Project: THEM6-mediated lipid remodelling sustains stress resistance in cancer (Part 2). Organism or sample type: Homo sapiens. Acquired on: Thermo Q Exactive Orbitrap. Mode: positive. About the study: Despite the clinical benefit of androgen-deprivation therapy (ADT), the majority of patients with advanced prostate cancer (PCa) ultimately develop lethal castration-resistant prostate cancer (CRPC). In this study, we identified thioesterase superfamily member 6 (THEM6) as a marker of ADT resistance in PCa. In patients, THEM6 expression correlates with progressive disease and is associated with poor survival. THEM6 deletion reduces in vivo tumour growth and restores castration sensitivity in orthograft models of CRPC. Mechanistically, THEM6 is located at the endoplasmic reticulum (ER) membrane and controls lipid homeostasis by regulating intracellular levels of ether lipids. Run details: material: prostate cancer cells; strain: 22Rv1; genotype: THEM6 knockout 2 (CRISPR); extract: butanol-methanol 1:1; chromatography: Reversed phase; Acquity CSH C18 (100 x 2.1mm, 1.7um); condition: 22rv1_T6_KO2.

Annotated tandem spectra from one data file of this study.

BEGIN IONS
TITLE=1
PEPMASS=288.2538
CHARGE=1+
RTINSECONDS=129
88.0758 480 C4H10NO+
106.0864 999 C4H12NO2+
227.2007 233 C14H27O2+ loss of C2H7NO
288.2533 324 precursor
END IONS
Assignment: [M+H]+ of Lauryl diethanolamide (C16H33NO3); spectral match. CCCCCCCCCCCC(=O)N(CCO)CCO Chain, branch and double-bond positions are not determined.

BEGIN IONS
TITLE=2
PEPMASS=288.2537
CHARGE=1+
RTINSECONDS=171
70.0655 45 C4H8N+
88.0758 449 C4H10NO+
106.0864 999 C4H12NO2+
227.2009 193 C14H27O2+ loss of C2H7NO
270.2437 48 C16H32NO2+ loss of H2O
288.2537 312 precursor
END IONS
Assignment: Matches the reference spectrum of Lauryl diethanolamide. Formula C16H33NO3, ion [M+H]+, structure CCCCCCCCCCCC(=O)N(CCO)CCO. Chain isomers are possible.

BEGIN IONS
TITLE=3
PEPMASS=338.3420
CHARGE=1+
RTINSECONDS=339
57.0703 104 C4H9+
69.0701 132 C5H9+
71.0858 104 C5H11+
81.0700 118 C6H9+
83.0857 223 C6H11+
95.0857 152 C7H11+
97.1013 254 C7H13+
109.1014 116 C8H13+
111.1170 167 C8H15+
114.0915 100 C6H12NO+
121.1013 106 C9H13+
125.1326 80 C9H17+
128.1071 78 C7H14NO+
135.1170 139 C10H15+
149.1326 120 C11H17+
303.3049 292 C22H39+ loss of H2O + NH3
321.3154 355 C22H41O+ loss of NH3
338.3419 999 precursor
END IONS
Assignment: Lipid FA 22:1 amide (C22H43NO, [M+H]+), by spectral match.

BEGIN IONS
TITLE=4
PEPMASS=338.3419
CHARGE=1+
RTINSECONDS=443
57.0702 93 C4H9+
69.0701 151 C5H9+
71.0858 93 C5H11+
81.0700 111 C6H9+
83.0857 197 C6H11+
95.0857 137 C7H11+
97.1013 241 C7H13+
109.1015 114 C8H13+
111.1170 140 C8H15+
114.0915 98 C6H12NO+
121.1013 87 C9H13+
123.1170 77 C9H15+
128.1066 74 C7H14NO+
135.1168 137 C10H15+
149.1322 108 C11H17+
303.3045 295 C22H39+ loss of H2O + NH3
321.3150 366 C22H41O+ loss of NH3
338.3419 999 precursor
END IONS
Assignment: C22H43NO, seen as [M+H]+: FA 22:1 amide. Double-bond position and branching are not determined.

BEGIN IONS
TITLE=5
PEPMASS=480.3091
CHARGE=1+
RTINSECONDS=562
339.2900 999 C21H39O3+
END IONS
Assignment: [M+H]+ of LPE 18:1, C23H46NO7P (rule-based lipid annotation).

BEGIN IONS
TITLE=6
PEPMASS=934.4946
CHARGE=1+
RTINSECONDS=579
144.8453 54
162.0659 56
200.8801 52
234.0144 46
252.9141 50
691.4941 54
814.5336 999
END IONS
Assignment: Unassigned.

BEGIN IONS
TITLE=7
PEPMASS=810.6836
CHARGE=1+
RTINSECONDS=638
264.2687 999 C18H34N+
282.2787 83 C18H36NO+
612.6071 96 C42H78NO+
630.6224 156
792.6564 49
END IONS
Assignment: Level 3: HexCer 18:1;O2/24:1 | C48H91NO8 | [M+H]+.

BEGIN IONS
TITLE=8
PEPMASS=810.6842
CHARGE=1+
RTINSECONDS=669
252.2687 144 C17H34N+
264.2689 999 C18H34N+
336.9599 41
561.8326 44
630.6194 473 C42H80NO2+
648.6212 88
688.6777 44
787.0588 60
END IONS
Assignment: hexosylceramide; HexCer 18:1;O2/24:1; C48H91NO8; [M+H]+. Double-bond positions are not determined.
